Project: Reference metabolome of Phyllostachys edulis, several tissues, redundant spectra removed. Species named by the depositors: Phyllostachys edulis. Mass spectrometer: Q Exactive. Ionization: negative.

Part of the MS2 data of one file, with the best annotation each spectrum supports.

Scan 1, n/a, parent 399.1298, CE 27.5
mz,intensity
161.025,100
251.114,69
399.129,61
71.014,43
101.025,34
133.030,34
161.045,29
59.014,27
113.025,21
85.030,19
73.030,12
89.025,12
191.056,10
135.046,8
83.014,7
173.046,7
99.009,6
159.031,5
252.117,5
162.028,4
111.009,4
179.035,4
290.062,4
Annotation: Ion C18H23O10-, likely [M-H]- of C18H24O10; structure open. (p = 0.85).
Fragment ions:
- 59.014 C2H3O2-
- 71.014 C3H3O2-
- 73.030 C3H5O2-
- 83.014 C4H3O2-
- 85.030 C4H5O2-
- 89.025 C3H5O3-
- 99.009 C4H3O3-
- 101.025 C4H5O3-
- 111.009 C5H3O3-
- 113.025 C5H5O3-
- 133.030 C8H5O2-
- 135.046 C8H7O2-
- 159.031 C6H7O5-
- 161.025 C9H5O3-
- 161.045 C6H9O5-
- 173.046 C7H9O5-
- 179.035 C9H7O4-
- 191.056 C7H11O6-
- 251.114 C10H19O7- (loss of C8H4O3)
- 399.129 C18H23O10- (precursor)

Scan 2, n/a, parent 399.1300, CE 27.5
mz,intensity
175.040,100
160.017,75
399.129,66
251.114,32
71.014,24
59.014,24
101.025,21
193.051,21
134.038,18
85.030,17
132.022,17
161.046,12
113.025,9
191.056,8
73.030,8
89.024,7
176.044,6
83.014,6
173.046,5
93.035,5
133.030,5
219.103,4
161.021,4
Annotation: Ion C18H23O10-, likely [M-H]- of C18H24O10; structure open. Class: Cinnamic acids and derivatives. (p = 0.98).
Candidates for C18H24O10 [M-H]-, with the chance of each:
- 0.13 COc1cc(C=CC(=O)OCCOC2OC(CO)C(O)C(O)C2O)ccc1O (in silico)
- 0.87 not listed
Fragment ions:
- 59.014 C2H3O2-
- 71.014 C3H3O2-
- 73.030 C3H5O2-
- 83.014 C4H3O2-
- 85.030 C4H5O2-
- 89.024 C3H5O3-
- 93.035 C6H5O-
- 101.025 C4H5O3-
- 113.025 C5H5O3-
- 133.030 C8H5O2-
- 134.038 C8H6O2-•
- 161.046 C6H9O5-
- 173.046 C7H9O5-
- 175.040 C10H7O3-
- 191.056 C7H11O6-
- 193.051 C10H9O4-
- 219.103 C13H15O3- (loss of C5H8O7)
- 251.114 C10H19O7- (loss of C8H4O3)
- 399.129 C18H23O10- (precursor)

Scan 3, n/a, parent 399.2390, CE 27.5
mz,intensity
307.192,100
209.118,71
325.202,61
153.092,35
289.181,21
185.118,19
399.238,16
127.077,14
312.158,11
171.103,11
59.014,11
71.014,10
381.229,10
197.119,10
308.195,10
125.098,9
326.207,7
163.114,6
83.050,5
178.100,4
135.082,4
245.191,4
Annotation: The ion is C21H35O7-. (p = 1.00).
Fragment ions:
- 59.014 C2H3O2-
- 71.014 C3H3O2-
- 83.050 C5H7O-
- 125.098 C8H13O-
- 127.077 C7H11O2-
- 135.082 C9H11O-
- 153.092 C9H13O2-
- 163.114 C11H15O-
- 171.103 C9H15O3-
- 185.118 C10H17O3-
- 197.119 C11H17O3-
- 209.118 C12H17O3- (loss of C9H18O4)
- 245.191 C17H25O- (loss of C4H10O6)
- 289.181 C18H25O3- (loss of C3H10O4)
- 307.192 C18H27O4- (loss of C3H8O3)
- 312.158 C16H24O6-•
- 325.202 C18H29O5- (loss of C3H6O2)
- 381.229 C21H33O6- (loss of H2O)
- 399.238 C21H35O7- (precursor)

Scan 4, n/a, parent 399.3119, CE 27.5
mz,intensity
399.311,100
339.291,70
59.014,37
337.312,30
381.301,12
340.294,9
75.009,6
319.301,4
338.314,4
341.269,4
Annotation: The ion is C23H43O5-. (p = 1.00).
Fragment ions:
- 59.014 C2H3O2-
- 75.009 C2H3O3-
- 319.301 C22H39O- (loss of CH4O4)
- 337.312 C22H41O2- (loss of CH2O3)
- 339.291 C21H39O3- (loss of C2H4O2)
- 381.301 C23H41O4- (loss of H2O)
- 399.311 C23H43O5- (precursor)

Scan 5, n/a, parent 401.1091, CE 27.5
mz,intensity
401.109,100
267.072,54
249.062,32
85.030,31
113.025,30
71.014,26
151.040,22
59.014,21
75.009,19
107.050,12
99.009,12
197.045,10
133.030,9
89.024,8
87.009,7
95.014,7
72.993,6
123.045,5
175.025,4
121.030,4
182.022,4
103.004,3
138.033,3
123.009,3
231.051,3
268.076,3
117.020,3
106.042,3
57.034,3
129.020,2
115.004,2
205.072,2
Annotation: The ion is C17H21O11-. (p = 1.00).
Fragment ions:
- 57.034 C3H5O-
- 59.014 C2H3O2-
- 71.014 C3H3O2-
- 72.993 C2HO3-
- 75.009 C2H3O3-
- 85.030 C4H5O2-
- 87.009 C3H3O3-
- 89.024 C3H5O3-
- 95.014 C5H3O2-
- 99.009 C4H3O3-
- 103.004 C3H3O4-
- 107.050 C7H7O-
- 113.025 C5H5O3-
- 115.004 C4H3O4-
- 117.020 C4H5O4-
- 121.030 C7H5O2-
- 123.045 C7H7O2-
- 129.020 C5H5O4-
- 133.030 C8H5O2-
- 151.040 C8H7O3-
- 175.025 C6H7O6-
- 197.045 C9H9O5-
- 205.072 C8H13O6- (loss of C9H8O5)
- 231.051 C9H11O7- (loss of C8H10O4)
- 249.062 C9H13O8- (loss of C8H8O3)
- 267.072 C9H15O9- (loss of C8H6O2)
- 401.109 C17H21O11- (precursor)

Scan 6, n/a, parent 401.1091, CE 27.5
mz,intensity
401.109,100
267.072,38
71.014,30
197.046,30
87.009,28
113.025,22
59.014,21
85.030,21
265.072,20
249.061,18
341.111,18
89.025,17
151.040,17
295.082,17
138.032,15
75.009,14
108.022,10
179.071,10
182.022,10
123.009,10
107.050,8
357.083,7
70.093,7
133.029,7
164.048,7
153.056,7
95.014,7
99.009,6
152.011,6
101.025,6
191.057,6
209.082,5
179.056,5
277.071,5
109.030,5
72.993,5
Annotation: Precursor ion composition C17H21O11-; no structure assigned.
Fragment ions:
- 59.014 C2H3O2-
- 71.014 C3H3O2-
- 72.993 C2HO3-
- 75.009 C2H3O3-
- 85.030 C4H5O2-
- 87.009 C3H3O3-
- 89.025 C3H5O3-
- 95.014 C5H3O2-
- 99.009 C4H3O3-
- 101.025 C4H5O3-
- 107.050 C7H7O-
- 108.022 C6H4O2-•
- 109.030 C6H5O2-
- 113.025 C5H5O3-
- 133.029 C8H5O2-
- 138.032 C7H6O3-•
- 151.040 C8H7O3-
- 152.011 C7H4O4-•
- 153.056 C8H9O3-
- 164.048 C9H8O3-•
- 179.056 C6H11O6-
- 179.071 C10H11O3-
- 182.022 C8H6O5-•
- 191.057 C7H11O6-
- 197.046 C9H9O5-
- 209.082 C11H13O4- (loss of C6H8O7)
- 249.061 C9H13O8- (loss of C8H8O3)
- 265.072 C13H13O6- (loss of C4H8O5)
- 267.072 C9H15O9- (loss of C8H6O2)
- 357.083 C15H17O10- (loss of C2H4O)
- 401.109 C17H21O11- (precursor)

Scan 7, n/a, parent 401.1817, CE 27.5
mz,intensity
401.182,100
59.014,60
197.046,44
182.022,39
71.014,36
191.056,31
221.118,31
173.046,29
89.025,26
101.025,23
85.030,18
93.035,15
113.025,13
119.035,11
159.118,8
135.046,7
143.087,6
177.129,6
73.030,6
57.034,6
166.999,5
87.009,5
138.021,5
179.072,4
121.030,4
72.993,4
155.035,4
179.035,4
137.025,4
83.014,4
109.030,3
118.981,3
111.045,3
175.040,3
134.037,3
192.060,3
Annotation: Ion C19H29O9-, likely [M-H]- of C19H30O9; structure open. (p = 0.98).
Fragment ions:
- 57.034 C3H5O-
- 59.014 C2H3O2-
- 71.014 C3H3O2-
- 72.993 C2HO3-
- 73.030 C3H5O2-
- 83.014 C4H3O2-
- 85.030 C4H5O2-
- 87.009 C3H3O3-
- 89.025 C3H5O3-
- 93.035 C6H5O-
- 101.025 C4H5O3-
- 109.030 C6H5O2-
- 111.045 C6H7O2-
- 113.025 C5H5O3-
- 119.035 C4H7O4-
- 121.030 C7H5O2-
- 135.046 C8H7O2-
- 137.025 C7H5O3-
- 143.087 C11H11-
- 155.035 C7H7O4-
- 159.118 C12H15-
- 173.046 C7H9O5-
- 175.040 C10H7O3-
- 177.129 C12H17O-
- 179.035 C9H7O4-
- 179.072 C10H11O3-
- 182.022 C8H6O5-•
- 191.056 C7H11O6-
- 197.046 C9H9O5-
- 221.118 C13H17O3- (loss of C6H12O6)
- 401.182 C19H29O9- (precursor)

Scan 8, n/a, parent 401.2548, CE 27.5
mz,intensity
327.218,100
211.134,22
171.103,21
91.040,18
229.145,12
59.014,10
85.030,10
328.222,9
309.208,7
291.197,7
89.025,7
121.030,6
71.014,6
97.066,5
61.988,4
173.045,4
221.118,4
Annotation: The ion is C21H37O7-. Class: Fatty Acyls. (p = 1.00).
Fragment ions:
- 59.014 C2H3O2-
- 71.014 C3H3O2-
- 85.030 C4H5O2-
- 89.025 C3H5O3-
- 91.040 C3H7O3-
- 97.066 C6H9O-
- 121.030 C7H5O2-
- 171.103 C9H15O3-
- 173.045 C7H9O5-
- 211.134 C12H19O3- (loss of C9H18O4)
- 229.145 C12H21O4- (loss of C9H16O3)
- 291.197 C18H27O3- (loss of C3H10O4)
- 309.208 C18H29O4- (loss of C3H8O3)
- 327.218 C18H31O5- (loss of C3H6O2)

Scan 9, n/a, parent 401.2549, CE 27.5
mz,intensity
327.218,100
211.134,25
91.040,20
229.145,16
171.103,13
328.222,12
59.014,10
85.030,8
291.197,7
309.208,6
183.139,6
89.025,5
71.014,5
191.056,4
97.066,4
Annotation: The ion is C21H37O7-. Class: Fatty Acyls. (p = 1.00).
Fragment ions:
- 59.014 C2H3O2-
- 71.014 C3H3O2-
- 85.030 C4H5O2-
- 89.025 C3H5O3-
- 91.040 C3H7O3-
- 97.066 C6H9O-
- 171.103 C9H15O3-
- 183.139 C11H19O2-
- 191.056 C7H11O6-
- 211.134 C12H19O3- (loss of C9H18O4)
- 229.145 C12H21O4- (loss of C9H16O3)
- 291.197 C18H27O3- (loss of C3H10O4)
- 309.208 C18H29O4- (loss of C3H8O3)
- 327.218 C18H31O5- (loss of C3H6O2)

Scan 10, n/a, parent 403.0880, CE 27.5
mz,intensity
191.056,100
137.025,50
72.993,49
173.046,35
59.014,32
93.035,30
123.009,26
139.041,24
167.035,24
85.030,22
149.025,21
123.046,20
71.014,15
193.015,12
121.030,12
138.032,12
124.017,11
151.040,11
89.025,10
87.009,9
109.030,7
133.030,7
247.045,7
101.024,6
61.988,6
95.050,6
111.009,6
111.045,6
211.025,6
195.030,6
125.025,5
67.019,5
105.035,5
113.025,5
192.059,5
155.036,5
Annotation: Ion C16H19O12-, likely [M-H]- of C16H20O12; structure open. Class: Organooxygen compounds. (p = 0.97).
Fragment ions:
- 59.014 C2H3O2-
- 67.019 C4H3O-
- 71.014 C3H3O2-
- 72.993 C2HO3-
- 85.030 C4H5O2-
- 87.009 C3H3O3-
- 89.025 C3H5O3-
- 93.035 C6H5O-
- 95.050 C6H7O-
- 101.024 C4H5O3-
- 105.035 C7H5O-
- 109.030 C6H5O2-
- 111.009 C5H3O3-
- 111.045 C6H7O2-
- 113.025 C5H5O3-
- 121.030 C7H5O2-
- 123.046 C7H7O2-
- 124.017 C6H4O3-•
- 125.025 C6H5O3-
- 133.030 C8H5O2-
- 137.025 C7H5O3-
- 138.032 C7H6O3-•
- 139.041 C7H7O3-
- 149.025 C8H5O3-
- 151.040 C8H7O3-
- 155.036 C7H7O4-
- 167.035 C8H7O4-
- 173.046 C7H9O5-
- 191.056 C7H11O6-
- 193.015 C9H5O5-
- 195.030 C9H7O5-
- 211.025 C9H7O6- (loss of C7H12O6)

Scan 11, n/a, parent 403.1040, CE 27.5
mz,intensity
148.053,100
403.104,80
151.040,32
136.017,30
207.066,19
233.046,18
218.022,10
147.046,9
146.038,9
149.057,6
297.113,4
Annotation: Ion C20H19O9-, likely [M-H]- of C20H20O9; structure open. (p = 0.99).
Candidates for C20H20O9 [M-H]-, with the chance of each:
- 0.21 COc1cc(C2OC(c3ccc(O)c(OC)c3)C(C(=O)O)C2C(=O)O)ccc1O
- 0.79 not listed
Fragment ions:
- 136.017 C7H4O3-•
- 147.046 C9H7O2-
- 148.053 C9H8O2-•
- 151.040 C8H7O3-
- 207.066 C11H11O4- (loss of C9H8O5)
- 218.022 C11H6O5-•
- 233.046 C12H9O5- (loss of C8H10O4)
- 297.113 C18H17O4- (loss of C2H2O5)
- 403.104 C20H19O9- (precursor)

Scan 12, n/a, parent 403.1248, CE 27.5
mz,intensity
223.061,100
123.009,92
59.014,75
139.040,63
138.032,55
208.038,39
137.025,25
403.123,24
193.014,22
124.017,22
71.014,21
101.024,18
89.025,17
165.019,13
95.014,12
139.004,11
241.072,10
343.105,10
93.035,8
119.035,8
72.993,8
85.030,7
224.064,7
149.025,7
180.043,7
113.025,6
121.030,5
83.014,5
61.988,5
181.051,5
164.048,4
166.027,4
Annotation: Ion C17H23O11-, likely [M-H]- of C17H24O11; structure open. (p = 0.93).
Fragment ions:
- 59.014 C2H3O2-
- 71.014 C3H3O2-
- 72.993 C2HO3-
- 83.014 C4H3O2-
- 85.030 C4H5O2-
- 89.025 C3H5O3-
- 93.035 C6H5O-
- 95.014 C5H3O2-
- 101.024 C4H5O3-
- 113.025 C5H5O3-
- 119.035 C4H7O4-
- 121.030 C7H5O2-
- 124.017 C6H4O3-•
- 137.025 C7H5O3-
- 138.032 C7H6O3-•
- 139.040 C7H7O3-
- 149.025 C8H5O3-
- 165.019 C8H5O4-
- 181.051 C9H9O4-
- 193.014 C9H5O5-
- 208.038 C10H8O5-•
- 223.061 C11H11O5- (loss of C6H12O6)
- 241.072 C11H13O6- (loss of C6H10O5)
- 343.105 C15H19O9- (loss of C2H4O2)
- 403.123 C17H23O11- (precursor)

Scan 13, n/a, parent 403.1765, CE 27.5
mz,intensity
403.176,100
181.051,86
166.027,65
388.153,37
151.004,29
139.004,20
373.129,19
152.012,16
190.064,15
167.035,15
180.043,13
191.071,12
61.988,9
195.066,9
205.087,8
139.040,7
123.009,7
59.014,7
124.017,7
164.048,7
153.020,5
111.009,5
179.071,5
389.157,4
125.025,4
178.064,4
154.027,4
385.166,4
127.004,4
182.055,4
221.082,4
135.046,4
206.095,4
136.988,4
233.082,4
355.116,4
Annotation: The ion is C22H27O7-. (p = 1.00).
Fragment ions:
- 59.014 C2H3O2-
- 111.009 C5H3O3-
- 125.025 C6H5O3-
- 127.004 C5H3O4-
- 135.046 C8H7O2-
- 139.040 C7H7O3-
- 152.012 C7H4O4-•
- 153.020 C7H5O4-
- 166.027 C8H6O4-•
- 167.035 C8H7O4-
- 179.071 C10H11O3-
- 180.043 C9H8O4-•
- 181.051 C9H9O4-
- 190.064 C11H10O3-•
- 191.071 C11H11O3-
- 195.066 C10H11O4-
- 205.087 C12H13O3- (loss of C10H14O4)
- 221.082 C12H13O4- (loss of C10H14O3)
- 233.082 C13H13O4- (loss of C9H14O3)
- 373.129 C20H21O7- (loss of C2H6)
- 385.166 C22H25O6- (loss of H2O)
- 388.153 C21H24O7-•
- 403.176 C22H27O7- (precursor)

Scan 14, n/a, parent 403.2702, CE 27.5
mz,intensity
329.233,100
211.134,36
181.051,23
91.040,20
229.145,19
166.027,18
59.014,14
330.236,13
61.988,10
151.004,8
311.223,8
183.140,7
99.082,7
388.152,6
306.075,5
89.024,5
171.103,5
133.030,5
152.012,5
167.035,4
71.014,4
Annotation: The ion is C21H39O7-. Class: Fatty Acyls. (p = 1.00).
Fragment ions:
- 59.014 C2H3O2-
- 71.014 C3H3O2-
- 89.024 C3H5O3-
- 91.040 C3H7O3-
- 99.082 C6H11O-
- 133.030 C8H5O2-
- 166.027 C8H6O4-•
- 167.035 C8H7O4-
- 171.103 C9H15O3-
- 181.051 C9H9O4-
- 183.140 C11H19O2-
- 211.134 C12H19O3- (loss of C9H20O4)
- 229.145 C12H21O4- (loss of C9H18O3)
- 311.223 C18H31O4- (loss of C3H8O3)
- 329.233 C18H33O5- (loss of C3H6O2)

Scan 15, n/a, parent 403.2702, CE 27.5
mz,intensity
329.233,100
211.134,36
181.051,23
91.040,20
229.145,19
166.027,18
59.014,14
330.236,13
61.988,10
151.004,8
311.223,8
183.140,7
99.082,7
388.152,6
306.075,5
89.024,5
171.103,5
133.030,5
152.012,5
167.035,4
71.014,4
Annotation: The ion is C21H39O7-. Class: Fatty Acyls. (p = 1.00).
Fragment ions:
- 59.014 C2H3O2-
- 71.014 C3H3O2-
- 89.024 C3H5O3-
- 91.040 C3H7O3-
- 99.082 C6H11O-
- 133.030 C8H5O2-
- 166.027 C8H6O4-•
- 167.035 C8H7O4-
- 171.103 C9H15O3-
- 181.051 C9H9O4-
- 183.140 C11H19O2-
- 211.134 C12H19O3- (loss of C9H20O4)
- 229.145 C12H21O4- (loss of C9H18O3)
- 311.223 C18H31O4- (loss of C3H8O3)
- 329.233 C18H33O5- (loss of C3H6O2)

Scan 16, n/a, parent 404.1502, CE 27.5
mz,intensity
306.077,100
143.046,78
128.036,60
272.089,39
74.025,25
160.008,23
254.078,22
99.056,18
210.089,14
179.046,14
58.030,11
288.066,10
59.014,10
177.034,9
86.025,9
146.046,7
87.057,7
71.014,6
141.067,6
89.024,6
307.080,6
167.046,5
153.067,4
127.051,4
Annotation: Ion C16H26N3O7S-, likely [M-H]- of C16H27N3O7S; structure open. Class: Carboxylic acids and derivatives. (p = 0.98).
Candidates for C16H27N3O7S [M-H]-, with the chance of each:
- 0.20 CCCC(CC=O)SCC(NC(=O)CCC(N)C(=O)O)C(=O)NCC(=O)O
- 0.80 not listed
Fragment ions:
- 58.030 C2H4NO-
- 59.014 C2H3O2-
- 71.014 C3H3O2-
- 74.025 C2H4NO2-
- 86.025 C3H4NO2-
- 87.057 C3H7N2O-
- 89.024 C3H5O3-
- 99.056 C4H7N2O-
- 127.051 C5H7N2O2-
- 128.036 C5H6NO3-
- 141.067 C6H9N2O2-
- 143.046 C5H7N2O3-
- 146.046 C5H8NO4-
- 153.067 C7H9N2O2-
- 160.008 C5H6NO3S-
- 167.046 C7H7N2O3-
- 179.046 C8H7N2O3-
- 210.089 C9H12N3O3- (loss of C7H14O4S)
- 254.078 C10H12N3O5- (loss of C6H14O2S)
- 272.089 C10H14N3O6- (loss of C6H12OS)
- 288.066 C10H14N3O5S- (loss of C6H12O2)
- 306.077 C10H16N3O6S- (loss of C6H10O)

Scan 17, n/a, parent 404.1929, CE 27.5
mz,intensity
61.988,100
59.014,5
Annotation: Precursor ion composition C18H30NO9-; no structure assigned.
Fragment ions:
- 59.014 C2H3O2-

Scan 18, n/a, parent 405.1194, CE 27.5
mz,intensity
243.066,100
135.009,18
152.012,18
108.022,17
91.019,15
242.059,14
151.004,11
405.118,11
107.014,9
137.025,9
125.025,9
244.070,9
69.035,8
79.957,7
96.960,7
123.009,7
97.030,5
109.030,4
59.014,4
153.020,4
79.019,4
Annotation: Ion C20H21O9-, likely [M-H]- of C20H22O9; structure open. (p = 0.96).
Fragment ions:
- 59.014 C2H3O2-
- 69.035 C4H5O-
- 79.019 C5H3O-
- 97.030 C5H5O2-
- 108.022 C6H4O2-•
- 109.030 C6H5O2-
- 125.025 C6H5O3-
- 137.025 C7H5O3-
- 152.012 C7H4O4-•
- 153.020 C7H5O4-
- 242.059 C14H10O4-•
- 243.066 C14H11O4- (loss of C6H10O5)
- 405.118 C20H21O9- (precursor)
